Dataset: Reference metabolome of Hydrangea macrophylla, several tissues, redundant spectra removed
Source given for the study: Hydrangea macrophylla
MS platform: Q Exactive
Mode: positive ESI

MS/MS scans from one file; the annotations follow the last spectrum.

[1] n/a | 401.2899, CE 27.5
{57.071, 999} "C4H9+"
{71.086, 739} "C5H11+"
{95.086, 725} "C7H11+"
{81.071, 493} "C6H9+"
{239.237, 416} "C16H31O+"
{85.102, 392} "C6H13+"
{67.055, 373} "C5H7+"
{83.086, 369} "C6H11+"
{109.102, 323} "C8H13+"
{85.029, 310} "C4H5O2+"
{69.071, 250} "C5H9+"
{81.034, 229} "C5H5O+"
{69.034, 228} "C4H5O+"
{127.039, 220} "C6H7O3+"
[2] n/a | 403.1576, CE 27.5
{403.157, 999} "C16H28NaO10+ precursor"
{241.105, 925} "C10H18NaO5+"
{91.055, 132} "C7H7+"
{85.029, 53} "C4H5O2+"
{73.029, 43} "C3H5O2+"
{86.097, 42}
{97.029, 41} "C5H5O2+"
{185.042, 30}
{207.065, 29}
{69.034, 26}
{115.039, 26}
{57.034, 24}
{242.108, 22}
{145.049, 19}
[3] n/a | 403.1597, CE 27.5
{109.029, 999} "C6H5O2+"
{177.055, 977} "C10H9O3+"
{165.055, 880} "C9H9O3+"
{107.050, 816} "C7H7O+"
{209.081, 700} "C11H13O4+"
{149.060, 322} "C9H9O2+"
{139.039, 304} "C7H7O3+"
{95.050, 261} "C6H7O+"
{79.055, 225} "C6H7+"
{151.039, 225} "C8H7O3+"
{121.065, 221} "C8H9O+"
{59.050, 157} "C3H7O+"
{123.044, 137} "C7H7O2+"
{167.070, 117} "C9H11O3+"
[4] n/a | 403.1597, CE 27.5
{109.029, 999} "C6H5O2+"
{177.055, 977} "C10H9O3+"
{165.055, 880} "C9H9O3+"
{107.050, 816} "C7H7O+"
{209.081, 700} "C11H13O4+"
{149.060, 322} "C9H9O2+"
{139.039, 304} "C7H7O3+"
{95.050, 261} "C6H7O+"
{79.055, 225} "C6H7+"
{151.039, 225} "C8H7O3+"
{121.065, 221} "C8H9O+"
{59.050, 157} "C3H7O+"
{123.044, 137} "C7H7O2+"
{167.070, 117} "C9H11O3+"
[5] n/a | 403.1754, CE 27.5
{193.086, 999} "C11H13O3+"
{105.070, 235} "C8H9+"
{133.065, 201} "C9H9O+"
{165.091, 172} "C10H13O2+"
{137.060, 86} "C8H9O2+"
{150.067, 86}
{79.055, 76} "C6H7+"
{91.055, 57} "C7H7+"
{113.060, 55}
{103.055, 49} "C8H7+"
{194.092, 44}
{181.049, 38}
{95.050, 37} "C6H7O+"
{181.086, 36}
[6] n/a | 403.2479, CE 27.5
{385.237, 999} "C24H33O4+"
{367.227, 538} "C24H31O3+"
{403.248, 460} "C24H35O5+ precursor"
{181.050, 407} "C9H9O4+"
{55.055, 294} "C4H7+"
{79.055, 285} "C6H7+"
{67.055, 264} "C5H7+"
{81.071, 238} "C6H9+"
{97.102, 200} "C7H13+"
{349.216, 183} "C24H29O2+"
{91.055, 181} "C7H7+"
{93.070, 172} "C7H9+"
{107.086, 169} "C8H11+"
{105.070, 165} "C8H9+"
[7] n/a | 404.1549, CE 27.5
{91.055, 999} "C7H7+"
{122.060, 608} "C7H8NO+"
{242.103, 420} "C11H16NO5+"
{193.086, 386} "C11H13O3+"
{85.029, 315} "C4H5O2+"
{224.092, 273} "C11H14NO4+"
{169.013, 253} "C7H5O5+"
{165.055, 236} "C9H9O3+"
{210.076, 222} "C10H12NO4+"
{146.060, 209} "C9H8NO+"
{174.055, 205} "C10H8NO2+"
{164.071, 197} "C9H10NO2+"
{107.050, 193} "C7H7O+"
{156.066, 183} "C7H10NO3+"
[8] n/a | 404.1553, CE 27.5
{207.065, 999} "C11H11O4+"
{225.076, 390} "C11H13O5+"
{175.039, 334} "C10H7O3+"
{119.049, 158} "C8H7O+"
{147.044, 157} "C9H7O2+"
{91.055, 114} "C7H7+"
{192.042, 84}
{404.161, 61} "C17H26NO10+ precursor"
{85.029, 53} "C4H5O2+"
{208.068, 28}
{242.108, 24}

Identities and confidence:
1 (401.2899): Ion formula C22H41O6+; adduct and structure open. (p = 1.00)
2 (403.1576): C16H28NaO10+; most likely C16H28O10 as [M+Na]+. No structure assigned. (p = 0.94)
3 (403.1597): C18H27O10+; most likely C18H26O10 as [M+H]+. No structure assigned.
4 (403.1597): C18H27O10+; most likely C18H26O10 as [M+H]+. No structure assigned.
5 (403.1754): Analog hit: 2-(4-Allyl-2,6-dimethoxyphenoxy)-1-(3,4,5-trimethoxyphenyl)-1-propanol | C=CCc1cc(OC)c(OC(C)C(O)c2cc(OC)c(OC)c(OC)c2)c(OC)c1 | [M+H-H2O]+ | delta +1.9793 | +O -CH2. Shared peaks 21, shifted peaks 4. Ion formula C22H27O7+. The scaffold is a hypothesis.
6 (403.2479): Ion formula C24H35O5+; adduct and structure open. Likely class: Steroids and steroid derivatives. (p = 0.99)
7 (404.1549): Ion formula C17H26NO10+; adduct and structure open.
8 (404.1553): C17H26NO10+; most likely C17H22O10 as [M+NH4]+. No structure assigned. Likely class: Organooxygen compounds. (p = 0.98).
Candidates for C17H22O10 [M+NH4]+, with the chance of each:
  Sinapic acid O-glucoside, COc1cc(C=CC(=O)O)cc(OC)c1OC1OC(CO)C(O)C(O)C1O: 44%
  Sinapoylhexoside, COc1cc(C=CC(=O)OC2OC(CO)C(O)C(O)C2O)cc(OC)c1O: 40%
  other: 16%
